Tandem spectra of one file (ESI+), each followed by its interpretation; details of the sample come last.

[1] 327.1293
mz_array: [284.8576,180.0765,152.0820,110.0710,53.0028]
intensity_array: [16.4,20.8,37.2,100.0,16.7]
ion: [null,"C8H10N3O2+","C7H10N3O+","C5H8N3+","C3HO+"]
Annotation: C13H19N4O6+; most likely C13H18N4O6 as [M+H]+. No structure assigned. Likely class: Carboxylic acids and derivatives. Eluted at 9.4 min. Collision energy 50.
Chance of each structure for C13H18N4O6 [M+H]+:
  CC(=O)NC(Cc1cnc[nH]1)C(=O)NC(CCC(=O)O)C(=O)O (in silico) 14%
  not listed 86%

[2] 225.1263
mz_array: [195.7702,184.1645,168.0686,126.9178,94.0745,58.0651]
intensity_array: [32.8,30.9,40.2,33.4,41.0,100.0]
ion: [null,null,"C5H14NO3S+ (C3H7N lost)",null,null,"C3H8N+"]
Annotation: Ion formula C8H21N2O3S+; adduct and structure open. Eluted at 8.8 min. Collision energy 50.

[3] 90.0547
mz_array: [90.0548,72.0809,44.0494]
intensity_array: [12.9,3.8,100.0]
ion: ["C3H8NO2+ precursor",null,"C2H6N+ (CH2O2 lost)"]
Annotation: Ion formula C3H8NO2+; adduct and structure open. Likely class: Carboxylic acids and derivatives. May be an in-source fragment. Eluted at 9.0 min. Collision energy 50.

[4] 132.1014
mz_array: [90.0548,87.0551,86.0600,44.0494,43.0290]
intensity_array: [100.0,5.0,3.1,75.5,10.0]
ion: ["C3H8NO2+ (C3H6 lost)",null,null,"C2H6N+ (C4H8O2 lost)",null]
Annotation: C6H14NO2+; most likely C6H13NO2 as [M+H]+. No structure assigned. Likely class: Carboxylic acids and derivatives. Eluted at 9.0 min. Collision energy 50.
Chance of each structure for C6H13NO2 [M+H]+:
  2-(propan-2-ylamino)propanoic acid, CC(C)NC(C)C(=O)O 18%
  Leucine, CC(C)CC(N)C(=O)O 4%
  not listed 78%

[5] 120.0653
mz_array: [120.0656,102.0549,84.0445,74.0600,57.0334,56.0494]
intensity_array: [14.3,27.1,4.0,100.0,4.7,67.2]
ion: ["C4H10NO3+ precursor","C4H8NO2+ (H2O lost)",null,"C3H8NO+ (CH2O2 lost)","C3H5O+ (CH5NO2 lost)","C3H6N+ (CH2O2 + H2O lost)"]
Annotation: C4H10NO3+; most likely C4H9NO3 as [M+H]+. No structure assigned. Likely class: Carboxylic acids and derivatives. Eluted at 9.2 min. Collision energy 50.
Chance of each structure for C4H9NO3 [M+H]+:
  threonine, CC(O)C(N)C(=O)O 16%
  not listed 84%

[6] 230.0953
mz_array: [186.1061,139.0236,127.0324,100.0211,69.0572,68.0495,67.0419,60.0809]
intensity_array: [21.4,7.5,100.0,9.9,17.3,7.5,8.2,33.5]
ion: ["C8H16N3S+ (CO2 lost)",null,"C5H7N2S+","C4H6NS+",null,"C4H6N+",null,"C3H10N+ protonated trimethylamine"]
Annotation: Neutral formula C9H15N3O2S ([M+H]+); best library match Ergothioneine, SMILES C[N+](C)(C)C(Cc1c[nH]c(=S)[nH]1)C(=O)[O-]. (Organic acids and derivatives / Carboxylic acids and derivatives). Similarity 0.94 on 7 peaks. Eluted at 8.8 min. Collision energy 50.

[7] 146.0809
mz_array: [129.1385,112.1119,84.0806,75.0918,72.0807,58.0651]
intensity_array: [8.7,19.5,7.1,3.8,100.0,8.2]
ion: [null,null,"C5H10N+ (CH2O3 lost)",null,"C4H10N+ (C2H2O3 lost)","C3H8N+ (C3H4O3 lost)"]
Annotation: C6H12NO3+; most likely C6H11NO3 as [M+H]+. No structure assigned. Likely class: Carboxylic acids and derivatives. Eluted at 8.8 min. Collision energy 50.

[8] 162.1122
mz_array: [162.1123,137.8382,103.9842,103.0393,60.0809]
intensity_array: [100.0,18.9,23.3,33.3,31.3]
ion: ["C7H16NO3+ precursor",null,null,"C4H7O3+ (C3H9N lost)","C3H10N+"]
Annotation: Ion formula C7H16NO3+; adduct and structure open. Eluted at 9.2 min. Collision energy 50.

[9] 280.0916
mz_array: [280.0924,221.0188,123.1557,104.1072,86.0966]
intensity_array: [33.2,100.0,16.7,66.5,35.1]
ion: ["C8H20NNaO6P+ precursor","C5H11NaO6P+ (*CCOP(=O)([O-])OCC(O)CO)",null,"C5H14NO+ choline","C5H12N+"]
Annotation: Glycero-3-phosphocholine, C[N+](C)(C)CCOP(=O)([O-])OCC(O)CO; C8H20NO6P, [M+Na]+. No standard was run. Likely class: Glycerophospholipids. Eluted at 10.2 min. Collision energy 50.
Chance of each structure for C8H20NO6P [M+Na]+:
  Glycero-3-phosphocholine, C[N+](C)(C)CCOP(=O)([O-])OCC(O)CO 98%
  not listed 2%

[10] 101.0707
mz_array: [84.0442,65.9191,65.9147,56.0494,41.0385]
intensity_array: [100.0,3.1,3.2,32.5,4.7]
ion: ["C4H6NO+ (NH3 lost)",null,null,"C3H6N+ (CH3NO lost)","C3H5+ (CH4N2O lost)"]
Annotation: Ion formula C4H9N2O+; adduct and structure open. Eluted at 10.0 min. Collision energy 50.

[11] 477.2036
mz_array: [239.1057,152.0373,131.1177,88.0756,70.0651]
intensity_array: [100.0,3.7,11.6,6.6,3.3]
ion: [null,null,"C6H15N2O+","C4H10NO+",null]
Annotation: Ion formula C16H37N4O8S2+; adduct and structure open. Likely class: Diazinanes. Eluted at 9.7 min. Collision energy 50.

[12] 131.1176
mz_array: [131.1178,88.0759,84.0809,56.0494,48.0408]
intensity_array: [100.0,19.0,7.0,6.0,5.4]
ion: ["C6H15N2O+ precursor","C4H10NO+ (C2H5N lost)","C5H10N+ (CH5NO lost)","C3H6N+ (C3H9NO lost)",null]
Annotation: Ion formula C6H15N2O+; adduct and structure open. May be an in-source fragment. Eluted at 10.5 min. Collision energy 50.

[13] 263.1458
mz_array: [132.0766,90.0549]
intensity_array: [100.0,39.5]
ion: ["C4H10N3O2+","C3H8NO2+"]
Annotation: Ion formula C8H19N6O4+; adduct and structure open. Likely class: Carboxylic acids and derivatives. Eluted at 9.0 min. Collision energy 50.

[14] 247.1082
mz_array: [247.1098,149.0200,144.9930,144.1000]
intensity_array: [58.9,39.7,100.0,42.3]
ion: ["C8H20N2NaO3S+ precursor",null,"C3H6NaO3S+",null]
Annotation: Ion formula C8H20N2NaO3S+; adduct and structure open. Likely class: Organic sulfonic acids and derivatives. Another ion of the same compound would help confirm this. Eluted at 10.1 min. Collision energy 50.

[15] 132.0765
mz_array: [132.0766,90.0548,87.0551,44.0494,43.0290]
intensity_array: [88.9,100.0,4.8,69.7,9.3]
ion: ["C4H10N3O2+ precursor","C3H8NO2+ (CH2N2 lost)","C3H7N2O+ (CH3NO lost)","C2H6N+ (C2H4N2O2 lost)",null]
Annotation: Creatine, C4H9N3O2, [M+H]+, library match (level 2). SMILES CN(CC(=O)O)C(=N)N. (Organic acids and derivatives / Carboxylic acids and derivatives). Eluted at 9.1 min. Collision energy 50.

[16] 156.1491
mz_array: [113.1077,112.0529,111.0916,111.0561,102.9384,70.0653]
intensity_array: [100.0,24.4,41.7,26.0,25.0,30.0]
ion: ["C6H13N2+ (C2H5N lost)",null,"C6H11N2+ (C2H7N lost)",null,null,"C4H8N+ (C4H10N2 lost)"]
Annotation: Ion formula C8H18N3+; adduct and structure open. Eluted at 9.9 min. Collision energy 50.

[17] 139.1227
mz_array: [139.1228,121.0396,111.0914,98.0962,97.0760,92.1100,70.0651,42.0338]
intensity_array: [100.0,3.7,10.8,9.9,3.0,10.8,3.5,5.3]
ion: ["C8H15N2+ precursor",null,"C6H11N2+ (C2H4 lost)","C6H12N+ (C2H3N lost)","C5H9N2+ (C3H6 lost)",null,"C4H8N+ (C4H7N lost)","C2H4N+ (C6H11N lost)"]
Annotation: Ion formula C8H15N2+; adduct and structure open. Eluted at 8.9 min. Collision energy 50.

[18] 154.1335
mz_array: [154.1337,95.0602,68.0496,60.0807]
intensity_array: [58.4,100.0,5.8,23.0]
ion: ["C8H16N3+ precursor","C5H7N2+ (C3H9N lost)","C4H6N+ (C4H10N2 lost)","C3H10N+ (C5H6N2 lost)"]
Annotation: Ion formula C8H16N3+; adduct and structure open. May be an in-source fragment. Eluted at 10.0 min. Collision energy 50.

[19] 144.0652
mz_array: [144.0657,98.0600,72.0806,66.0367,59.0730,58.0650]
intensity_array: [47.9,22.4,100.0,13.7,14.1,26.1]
ion: ["C6H10NO3+ precursor","C5H8NO+ (CH2O2 lost)","C4H10N+ (C2O3 lost)",null,null,"C3H8N+ (C3H2O3 lost)"]
Annotation: C6H10NO3+; most likely C6H9NO3 as [M+H]+. No structure assigned. Eluted at 8.8 min. Collision energy 50.
Chance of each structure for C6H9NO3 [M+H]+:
  Trimethadione, CN1C(=O)OC(C)(C)C1=O 38%
  not listed 62%

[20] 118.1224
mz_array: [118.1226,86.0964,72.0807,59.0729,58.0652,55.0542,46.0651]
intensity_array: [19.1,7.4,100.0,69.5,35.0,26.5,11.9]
ion: ["C6H16NO+ precursor","C5H12N+ (CH4O lost)","C4H10N+ (C2H6O lost)",null,"C3H8N+ (C3H8O lost)","C4H7+ (C2H9NO lost)","C2H8N+ (C4H8O lost)"]
Annotation: Ion formula C6H16NO+; adduct and structure open. Likely class: Organonitrogen compounds. Eluted at 9.4 min. Collision energy 50.
Chance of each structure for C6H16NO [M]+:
  2-methylcholine, CC(O)C[N+](C)(C)C 10%
  not listed 90%

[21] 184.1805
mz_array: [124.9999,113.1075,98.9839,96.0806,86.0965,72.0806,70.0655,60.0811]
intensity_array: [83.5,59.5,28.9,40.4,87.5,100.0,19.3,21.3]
ion: [null,"C6H13N2+ (C4H9N lost)",null,"C6H10N+ (C4H12N2 lost)","C5H12N+ (C5H10N2 lost)","C4H10N+","C4H8N+","C3H10N+"]
Annotation: Ion formula C10H22N3+; adduct and structure open. Eluted at 10.2 min. Collision energy 50.

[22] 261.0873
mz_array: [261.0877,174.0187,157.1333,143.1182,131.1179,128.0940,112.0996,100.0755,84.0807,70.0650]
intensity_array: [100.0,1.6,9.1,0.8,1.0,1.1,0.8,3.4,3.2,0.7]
ion: ["C8H18N2NaO4S+ precursor","C4H9NNaO3S+ (C4H9NO lost)","C8H17N2O+ (*CCN1CCN(CCO)CC1)","C7H15N2O+ (*CN1CCN(CCO)CC1)","C6H15N2O+ (*N1CCN(CCO)CC1)",null,null,"C5H10NO+","C5H10N+","C4H8N+"]
Annotation: 4-(2-Hydroxyethyl)-1-piperazineethanesulfonic acid, O=S(=O)(O)CCN1CCN(CCO)CC1; C8H18N2O4S, [M+Na]+. No standard was run. Likely class: Diazinanes. Eluted at 9.8 min. Collision energy 50.
Chance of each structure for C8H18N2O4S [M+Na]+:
  4-(2-Hydroxyethyl)-1-piperazineethanesulfonic acid, O=S(=O)(O)CCN1CCN(CCO)CC1 98%
  not listed 2%

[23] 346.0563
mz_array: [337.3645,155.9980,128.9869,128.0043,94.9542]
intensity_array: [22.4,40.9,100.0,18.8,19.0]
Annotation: Unknown. Eluted at 10.0 min. Collision energy 50.

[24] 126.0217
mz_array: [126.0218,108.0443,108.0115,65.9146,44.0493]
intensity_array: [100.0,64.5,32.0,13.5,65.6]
ion: ["C2H8NO3S+ precursor",null,"C2H6NO2S+ (H2O lost)",null,"C2H6N+ (H2O3S lost)"]
Annotation: Taurine, NCCS(=O)(=O)O; C2H7NO3S, [M+H]+. No standard was run. Likely class: Organic sulfonic acids and derivatives. Eluted at 9.2 min. Collision energy 50.
Chance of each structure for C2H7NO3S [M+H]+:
  Taurine, NCCS(=O)(=O)O 95%
  not listed 5%

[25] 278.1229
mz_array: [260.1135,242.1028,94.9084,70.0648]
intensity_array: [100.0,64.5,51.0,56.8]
ion: ["C11H18NO6+ (H2O lost)","C11H16NO5+ (2 H2O lost)",null,"C4H8N+"]
Annotation: Ion formula C11H20NO7+; adduct and structure open. Eluted at 8.8 min. Collision energy 50.
Chance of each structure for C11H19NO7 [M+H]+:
  N-(1-Deoxy-1-fructosyl)proline, O=C(O)C1CCCN1CC1(O)OC(CO)C(O)C1O 28%
  O=C(C1CCCN1)C(O)C1(O)OCC(O)C(O)C1O 4%
  not listed 68%

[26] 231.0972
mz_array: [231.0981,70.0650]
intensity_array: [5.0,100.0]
ion: ["C9H15N2O5+ precursor","C4H8N+"]
Annotation: Ion formula C9H15N2O5+; adduct and structure open. Likely class: Carboxylic acids and derivatives. Eluted at 10.6 min. Collision energy 50.

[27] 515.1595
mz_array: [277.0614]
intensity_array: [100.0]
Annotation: Ion formula C16H36KN4O8S2+; adduct and structure open. Another ion of the same compound would help confirm this. Eluted at 9.6 min. Collision energy 50.

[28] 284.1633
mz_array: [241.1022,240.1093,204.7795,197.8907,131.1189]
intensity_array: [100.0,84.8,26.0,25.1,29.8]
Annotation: No confident match or formula. Eluted at 9.5 min. Collision energy 50.

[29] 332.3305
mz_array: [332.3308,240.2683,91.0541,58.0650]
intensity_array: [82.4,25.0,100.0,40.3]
ion: ["C23H42N+ precursor","C16H34N+ (C7H8 lost)","C7H7+","C3H8N+"]
Annotation: Ion formula C23H42N+; adduct and structure open. Likely class: Benzene and substituted derivatives. Eluted at 9.5 min. Collision energy 50.

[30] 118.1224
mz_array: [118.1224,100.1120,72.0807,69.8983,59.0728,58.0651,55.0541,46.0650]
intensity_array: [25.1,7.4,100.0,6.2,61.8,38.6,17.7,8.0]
ion: ["C6H16NO+ precursor","C6H14N+ (H2O lost)","C4H10N+ (C2H6O lost)",null,null,"C3H8N+ (C3H8O lost)","C4H7+ (C2H9NO lost)","C2H8N+ (C4H8O lost)"]
Annotation: Ion formula C6H16NO+; adduct and structure open. Likely class: Organonitrogen compounds. Eluted at 10.4 min. Collision energy 50.
Chance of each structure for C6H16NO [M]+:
  2-methylcholine, CC(O)C[N+](C)(C)C 10%
  not listed 90%

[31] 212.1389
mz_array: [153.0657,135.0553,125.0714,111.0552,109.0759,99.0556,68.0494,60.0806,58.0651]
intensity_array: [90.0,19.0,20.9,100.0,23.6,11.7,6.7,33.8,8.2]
ion: ["C7H9N2O2+ (C3H9N lost)","C7H7N2O+ (C3H11NO lost)","C6H9N2O+ (C4H9NO lost)","C5H7N2O+","C6H9N2+","C4H7N2O+","C4H6N+","C3H10N+","C3H8N+"]
Annotation: Ion formula C10H18N3O2+; adduct and structure open. Eluted at 10.0 min. Collision energy 50.

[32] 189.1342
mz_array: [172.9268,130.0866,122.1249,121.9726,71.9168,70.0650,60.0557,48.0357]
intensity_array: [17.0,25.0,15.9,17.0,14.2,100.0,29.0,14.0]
ion: [null,"C6H12NO2+ (CH5N3 lost)",null,null,null,"C4H8N+",null,null]
Annotation: C7H17N4O2+; most likely C7H16N4O2 as [M+H]+. No structure assigned. Likely class: Carboxylic acids and derivatives. Eluted at 10.4 min. Collision energy 50.
Chance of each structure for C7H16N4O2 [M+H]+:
  Arginine methyl ester, COC(=O)C(N)CCCN=C(N)N 22%
  not listed 78%

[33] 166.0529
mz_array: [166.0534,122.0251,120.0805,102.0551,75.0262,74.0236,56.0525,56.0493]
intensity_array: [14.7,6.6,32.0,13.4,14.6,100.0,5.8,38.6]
ion: ["C5H12NO3S+ precursor",null,null,"C4H8NO2+ (CH4OS lost)",null,"C2H4NO2+ (C3H8OS lost)",null,"C3H6N+"]
Annotation: Ion formula C5H12NO3S+; adduct and structure open. Likely class: Carboxylic acids and derivatives. Eluted at 9.6 min. Collision energy 50.

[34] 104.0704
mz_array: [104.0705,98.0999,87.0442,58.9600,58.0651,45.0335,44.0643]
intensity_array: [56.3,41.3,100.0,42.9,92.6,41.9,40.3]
ion: ["C4H10NO2+ precursor",null,"C4H7O2+ (NH3 lost)",null,"C3H8N+ (CH2O2 lost)","C2H5O+ (C2H5NO lost)",null]
Annotation: C4H10NO2+; most likely C4H9NO2 as [M+H]+. No structure assigned. Eluted at 9.4 min. Collision energy 50.
Chance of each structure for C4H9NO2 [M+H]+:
  gamma-Aminobutyric acid, NCCCC(=O)O 24%
  3-aminoisobutanoic acid, CC(CN)C(=O)O 3%
  not listed 73%

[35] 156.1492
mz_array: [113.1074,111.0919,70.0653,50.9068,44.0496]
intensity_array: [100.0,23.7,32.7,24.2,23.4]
ion: ["C6H13N2+ (C2H5N lost)","C6H11N2+ (C2H7N lost)","C4H8N+ (C4H10N2 lost)",null,"C2H6N+"]
Annotation: C8H18N3+; most likely C8H17N3 as [M+H]+. No structure assigned. Eluted at 8.8 min. Collision energy 50.
Chance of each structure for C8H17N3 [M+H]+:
  1-[2-(aziridin-1-yl)ethyl]piperazine, C1CN(CCN2CC2)CCN1 35%
  not listed 65%

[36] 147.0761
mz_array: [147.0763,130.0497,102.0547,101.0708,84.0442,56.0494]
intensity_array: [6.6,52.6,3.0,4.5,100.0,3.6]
ion: ["C5H11N2O3+ precursor","C5H8NO3+ (NH3 lost)","C4H8NO2+ (CH3NO lost)","C4H9N2O+ (CH2O2 lost)","C4H6NO+ (CH5NO2 lost)","C3H6N+ (C2H5NO3 lost)"]
Annotation: Glutamine, C5H10N2O3, [M+H]+, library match (level 2). SMILES NC(CCC(=N)O)C(=O)O. (Organic acids and derivatives / Carboxylic acids and derivatives). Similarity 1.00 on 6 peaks. Eluted at 10.0 min. Collision energy 50.

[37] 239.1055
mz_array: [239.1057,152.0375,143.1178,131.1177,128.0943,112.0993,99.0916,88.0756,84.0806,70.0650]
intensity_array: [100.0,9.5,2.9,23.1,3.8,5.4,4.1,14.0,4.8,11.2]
ion: ["C8H19N2O4S+ precursor","C4H10NO3S+ (C4H9NO lost)","C7H15N2O+ (CH4O3S lost)","C6H15N2O+",null,null,"C5H11N2+","C4H10NO+","C5H10N+","C4H8N+"]
Annotation: C8H18N2O4S, seen as [M+H]+. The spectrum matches 4-(2-Hydroxyethyl)-1-piperazineethanesulfonic acid, C(O)C[NH+]1CCN(CCS(=O)(=O)[O-])CC1 (MSI level 2). Belongs to Organoheterocyclic compounds > Diazinanes. Eluted at 9.7 min. Collision energy 50.

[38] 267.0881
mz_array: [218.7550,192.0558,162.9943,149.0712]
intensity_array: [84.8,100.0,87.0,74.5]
ion: [null,"C7H11N3NaS+ (C2H5NO2 lost)","C5H4N2NaOS+","C8H9N2O+"]
Annotation: Ion formula C9H16N4NaO2S+; adduct and structure open. Another ion of the same compound would help confirm this. Eluted at 8.9 min. Collision energy 50.

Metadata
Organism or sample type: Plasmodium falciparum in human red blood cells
Mass spectrometer: Thermo Orbitrap Exploris 240
Sample: dose: 41 µM; material: red blood cells; strain: PfD7-GFP; time: 8 h; health: infected; chromatography: HILIC; Atlantis Premier BEH Z-HILIC (100 x 2.1mm, 1.7um)
Study: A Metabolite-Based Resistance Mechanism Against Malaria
